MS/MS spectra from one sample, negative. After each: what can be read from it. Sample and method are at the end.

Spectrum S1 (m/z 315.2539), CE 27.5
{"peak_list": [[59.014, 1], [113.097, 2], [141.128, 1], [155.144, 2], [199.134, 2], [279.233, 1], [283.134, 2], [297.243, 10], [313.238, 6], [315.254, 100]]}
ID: Likely formula C18H36O4 ([M-H]-, ion C18H35O4-). Likely class: Fatty Acyls. (p = 0.96).
Ranked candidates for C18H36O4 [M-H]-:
37% 11,12-dihydroxyoctadecanoic acid, CCCCCCC(O)C(O)CCCCCCCCCC(=O)O
4% 11,14-dihydroxyoctadecanoic acid, CCCCC(O)CCC(O)CCCCCCCCCC(=O)O
59% not listed

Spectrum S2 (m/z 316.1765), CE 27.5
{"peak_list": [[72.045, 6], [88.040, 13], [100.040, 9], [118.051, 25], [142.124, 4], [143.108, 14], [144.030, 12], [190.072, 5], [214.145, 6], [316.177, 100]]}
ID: Likely formula C15H27NO6 ([M-H]-, ion C15H26NO6-). (p = 0.97).

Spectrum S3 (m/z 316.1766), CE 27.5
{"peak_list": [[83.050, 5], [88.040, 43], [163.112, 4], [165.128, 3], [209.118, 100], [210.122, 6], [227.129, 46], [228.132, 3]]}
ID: Tentative composition C15H26NO6-. (p = 0.82).

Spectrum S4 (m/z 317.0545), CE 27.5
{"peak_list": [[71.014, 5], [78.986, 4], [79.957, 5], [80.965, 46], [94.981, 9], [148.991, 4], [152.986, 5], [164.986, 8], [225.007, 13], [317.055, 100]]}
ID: Likely formula C9H18O10S ([M-H]-, ion C9H17O10S-). (p = 0.95).
Ranked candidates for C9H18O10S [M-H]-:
44% O=S(=O)(O)CC1OC(OCC(O)CO)C(O)C(O)C1O
19% O=S(=O)(O)CC1OC(OC(CO)CO)C(O)C(O)C1O
37% not listed

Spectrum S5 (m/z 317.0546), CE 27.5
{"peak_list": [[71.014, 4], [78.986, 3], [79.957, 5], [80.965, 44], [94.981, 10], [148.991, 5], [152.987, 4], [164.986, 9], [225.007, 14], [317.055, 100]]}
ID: Composition C9H17O10S-; not identified further. (p = 0.99).

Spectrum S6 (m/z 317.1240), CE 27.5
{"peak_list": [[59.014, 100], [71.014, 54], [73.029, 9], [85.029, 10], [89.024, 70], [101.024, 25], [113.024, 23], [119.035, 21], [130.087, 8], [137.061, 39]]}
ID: Composition C14H21O8-; not identified further. (p = 1.00).

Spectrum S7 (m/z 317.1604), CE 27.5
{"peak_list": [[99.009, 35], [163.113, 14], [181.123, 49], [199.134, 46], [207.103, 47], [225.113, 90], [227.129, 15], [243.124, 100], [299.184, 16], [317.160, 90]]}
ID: Composition C15H25O7-; not identified further. (p = 1.00).

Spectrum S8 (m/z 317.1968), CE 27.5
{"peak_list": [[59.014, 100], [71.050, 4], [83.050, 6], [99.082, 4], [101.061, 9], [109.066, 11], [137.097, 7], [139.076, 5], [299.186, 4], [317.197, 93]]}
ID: Likely formula C16H30O6 ([M-H]-, ion C16H29O6-). (p = 0.88).

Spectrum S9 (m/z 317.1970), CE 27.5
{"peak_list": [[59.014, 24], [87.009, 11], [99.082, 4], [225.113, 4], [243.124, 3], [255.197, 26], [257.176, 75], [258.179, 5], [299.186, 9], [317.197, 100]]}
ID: Composition C16H29O6-; not identified further. (p = 1.00).

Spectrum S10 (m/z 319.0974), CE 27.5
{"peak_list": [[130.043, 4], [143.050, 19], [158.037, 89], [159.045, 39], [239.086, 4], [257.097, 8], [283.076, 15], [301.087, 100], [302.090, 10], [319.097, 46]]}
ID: Composition C20H15O4-; not identified further. (p = 0.99).

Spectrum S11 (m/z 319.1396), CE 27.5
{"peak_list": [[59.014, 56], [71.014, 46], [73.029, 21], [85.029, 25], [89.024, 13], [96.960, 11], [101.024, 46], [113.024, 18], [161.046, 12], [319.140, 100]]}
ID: Likely formula C14H24O8 ([M-H]-, ion C14H23O8-). (p = 0.98).

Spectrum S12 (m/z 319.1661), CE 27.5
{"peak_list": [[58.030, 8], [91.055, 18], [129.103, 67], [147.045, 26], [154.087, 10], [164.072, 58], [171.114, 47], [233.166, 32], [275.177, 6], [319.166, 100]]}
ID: Composition C17H23N2O4-; not identified further. (p = 1.00).

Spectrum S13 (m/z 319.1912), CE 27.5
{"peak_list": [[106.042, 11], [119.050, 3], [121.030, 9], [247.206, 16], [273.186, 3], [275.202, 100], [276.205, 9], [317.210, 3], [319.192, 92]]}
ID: Likely formula C19H28O4 ([M-H]-, ion C19H27O4-). (p = 0.99).

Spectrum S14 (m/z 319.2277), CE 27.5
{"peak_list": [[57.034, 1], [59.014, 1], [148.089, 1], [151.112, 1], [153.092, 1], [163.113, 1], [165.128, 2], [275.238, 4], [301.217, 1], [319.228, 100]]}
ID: Likely formula C20H32O3 ([M-H]-, ion C20H31O3-). (p = 0.98).
Ranked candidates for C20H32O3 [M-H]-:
30% CC1=C(CCC(C)CC(=O)O)C2(C)CCCC(C)(C)C2CC1=O
10% CCCCCCCCC1C=CC(=O)C1=CCCCCCC(=O)O
3% CCCCCC1C=CC(=O)C1CC=CCCCCCCC(=O)O (in silico)
57% not listed

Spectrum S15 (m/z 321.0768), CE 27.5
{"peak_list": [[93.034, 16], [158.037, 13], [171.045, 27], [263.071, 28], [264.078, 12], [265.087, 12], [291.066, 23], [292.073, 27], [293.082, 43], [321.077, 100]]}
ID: Composition C19H13O5-; not identified further. (p = 1.00).

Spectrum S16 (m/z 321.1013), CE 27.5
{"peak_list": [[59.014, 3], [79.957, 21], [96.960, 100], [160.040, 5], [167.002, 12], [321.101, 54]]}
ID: Likely formula C13H22O7S ([M-H]-, ion C13H21O7S-). (p = 0.94).

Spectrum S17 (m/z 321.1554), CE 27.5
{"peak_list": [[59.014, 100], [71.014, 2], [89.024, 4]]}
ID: Likely formula C14H26O8 ([M-H]-, ion C14H25O8-). (p = 0.72).

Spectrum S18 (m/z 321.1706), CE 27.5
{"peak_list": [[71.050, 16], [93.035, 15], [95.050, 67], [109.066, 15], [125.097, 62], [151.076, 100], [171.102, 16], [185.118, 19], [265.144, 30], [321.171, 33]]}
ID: Likely formula C18H26O5 ([M-H]-, ion C18H25O5-). (p = 0.99).

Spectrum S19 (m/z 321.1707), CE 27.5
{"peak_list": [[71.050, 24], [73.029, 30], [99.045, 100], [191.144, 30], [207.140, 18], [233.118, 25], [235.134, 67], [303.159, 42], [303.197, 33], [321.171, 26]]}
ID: Likely formula C18H26O5 ([M-H]-, ion C18H25O5-). (p = 0.94).

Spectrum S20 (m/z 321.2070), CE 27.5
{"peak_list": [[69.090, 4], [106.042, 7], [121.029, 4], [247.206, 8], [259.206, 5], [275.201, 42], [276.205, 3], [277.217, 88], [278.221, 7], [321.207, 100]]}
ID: Composition C19H29O4-; not identified further. (p = 1.00).

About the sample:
Organism listed for the study: Rostellularia procumbens
Mass spectrometer: Q Exactive
Study: Reference metabolome of Rostellularia procumbens, several tissues, redundant spectra removed
